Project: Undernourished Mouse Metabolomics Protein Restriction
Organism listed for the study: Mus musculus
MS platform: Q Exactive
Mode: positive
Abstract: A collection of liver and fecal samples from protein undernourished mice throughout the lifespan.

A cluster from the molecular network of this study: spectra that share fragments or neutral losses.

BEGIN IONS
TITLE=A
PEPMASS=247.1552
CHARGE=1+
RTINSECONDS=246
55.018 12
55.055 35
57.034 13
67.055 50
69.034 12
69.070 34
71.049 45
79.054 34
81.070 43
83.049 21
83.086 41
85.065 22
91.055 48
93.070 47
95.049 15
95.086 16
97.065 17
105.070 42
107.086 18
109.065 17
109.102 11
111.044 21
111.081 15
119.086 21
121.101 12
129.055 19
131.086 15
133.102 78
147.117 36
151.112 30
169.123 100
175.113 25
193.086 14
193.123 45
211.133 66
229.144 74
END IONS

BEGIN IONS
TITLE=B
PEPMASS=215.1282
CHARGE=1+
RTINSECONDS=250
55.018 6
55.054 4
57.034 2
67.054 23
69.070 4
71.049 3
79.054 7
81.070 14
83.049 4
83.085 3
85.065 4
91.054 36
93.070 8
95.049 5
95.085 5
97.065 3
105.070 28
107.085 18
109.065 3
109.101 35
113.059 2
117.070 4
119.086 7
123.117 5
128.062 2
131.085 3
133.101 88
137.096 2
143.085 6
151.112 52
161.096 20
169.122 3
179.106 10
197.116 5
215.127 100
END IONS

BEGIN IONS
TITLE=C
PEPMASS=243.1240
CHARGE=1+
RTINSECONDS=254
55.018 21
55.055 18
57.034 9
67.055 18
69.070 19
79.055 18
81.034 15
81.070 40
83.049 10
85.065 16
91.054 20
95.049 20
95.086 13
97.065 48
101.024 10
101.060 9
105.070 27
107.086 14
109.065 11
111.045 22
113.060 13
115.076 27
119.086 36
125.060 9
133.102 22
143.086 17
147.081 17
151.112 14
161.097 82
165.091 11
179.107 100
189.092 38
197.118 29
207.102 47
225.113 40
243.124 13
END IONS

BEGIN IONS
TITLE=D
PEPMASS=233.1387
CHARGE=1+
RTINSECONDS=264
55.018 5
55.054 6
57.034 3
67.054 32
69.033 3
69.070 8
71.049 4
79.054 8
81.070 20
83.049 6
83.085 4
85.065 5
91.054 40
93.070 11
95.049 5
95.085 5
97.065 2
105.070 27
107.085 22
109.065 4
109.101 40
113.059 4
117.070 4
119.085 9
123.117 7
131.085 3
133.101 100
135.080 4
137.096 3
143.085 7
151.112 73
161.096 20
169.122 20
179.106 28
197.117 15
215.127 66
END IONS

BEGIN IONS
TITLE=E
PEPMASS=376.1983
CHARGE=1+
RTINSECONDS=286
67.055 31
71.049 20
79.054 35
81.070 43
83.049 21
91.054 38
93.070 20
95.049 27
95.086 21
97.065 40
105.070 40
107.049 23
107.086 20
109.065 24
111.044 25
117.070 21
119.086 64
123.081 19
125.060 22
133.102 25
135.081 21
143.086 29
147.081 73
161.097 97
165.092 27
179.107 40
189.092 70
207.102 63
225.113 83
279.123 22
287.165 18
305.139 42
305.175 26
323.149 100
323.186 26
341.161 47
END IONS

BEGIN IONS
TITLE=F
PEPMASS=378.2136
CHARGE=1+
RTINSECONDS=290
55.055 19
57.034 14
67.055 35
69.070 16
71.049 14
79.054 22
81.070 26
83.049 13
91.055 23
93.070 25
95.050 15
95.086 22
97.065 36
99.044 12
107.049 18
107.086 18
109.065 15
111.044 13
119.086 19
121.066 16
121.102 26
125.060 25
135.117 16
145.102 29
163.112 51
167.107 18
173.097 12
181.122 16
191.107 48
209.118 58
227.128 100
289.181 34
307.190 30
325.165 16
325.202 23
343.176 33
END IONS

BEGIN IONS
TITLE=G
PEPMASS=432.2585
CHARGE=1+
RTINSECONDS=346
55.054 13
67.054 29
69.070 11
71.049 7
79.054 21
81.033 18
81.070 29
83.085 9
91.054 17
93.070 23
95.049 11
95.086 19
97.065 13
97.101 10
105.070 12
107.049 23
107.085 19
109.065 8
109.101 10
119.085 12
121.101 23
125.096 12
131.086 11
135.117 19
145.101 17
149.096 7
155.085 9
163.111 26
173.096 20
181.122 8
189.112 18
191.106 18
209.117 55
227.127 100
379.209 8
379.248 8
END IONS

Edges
D - B: 18.010 (+H2O)
C - B: 27.996 (+CO)
A - D: 14.016 (+CH2)
E - C: 133.074 (+C5H11NO3)
F - E: 2.015 (+H2)
G - F: 54.045 (+C4H6)

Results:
B: Fragment formulas: 151.112 C10H15O+, 133.101 C10H13+, 91.054 C7H7+. C11H18O4, [M+H]+: 2-Undecenedioic acid or an isomer (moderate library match). O=C(O)C=CCCCCCCCC(=O)O
D: Fragments: 215.127 C11H19O4+, 151.112 C10H15O+, 133.101 C10H13+, 109.101 C8H13+, 91.054 C7H7+, 67.054 C5H7+. Level 3: related to the [M+H]+ ion of Hydroxysebacic acid, O=C(O)CCCCCCC(O)CC(=O)O, with +CH2 (+14.0157 Da). That gives C11H20O5 ([M+H]+). The formula is firmer than the structure.
C: Fragment formulas: 207.102 C12H15O3+, 189.092 C12H13O2+, 179.107 C11H15O2+, 161.097 C11H13O+, 97.065 C6H9O+, 81.070 C6H9+. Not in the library, but it fragments like FA 12:2;O2 offset by +13.9793 = +O -H2. That gives C12H18O5 ([M+H]+). The formula is firmer than the structure.
A: Ion C12H23O5+, likely [M+H]+ of C12H22O5; structure open.
E: Fragment formulas: 323.149 C17H23O6+, 225.113 C12H17O4+, 161.097 C11H13O+, 147.081 C10H11O+. Ion C17H30NO8+, likely [M+NH4]+ of C17H26O8; structure open.
F: Ion C17H32NO8+, likely [M+NH4]+ of C17H28O8; structure open.
G: Fragment formulas: 227.127 C12H19O4+, 209.117 C12H17O3+. Ion C21H38NO8+, likely [M+NH4]+ of C21H34O8; structure open.
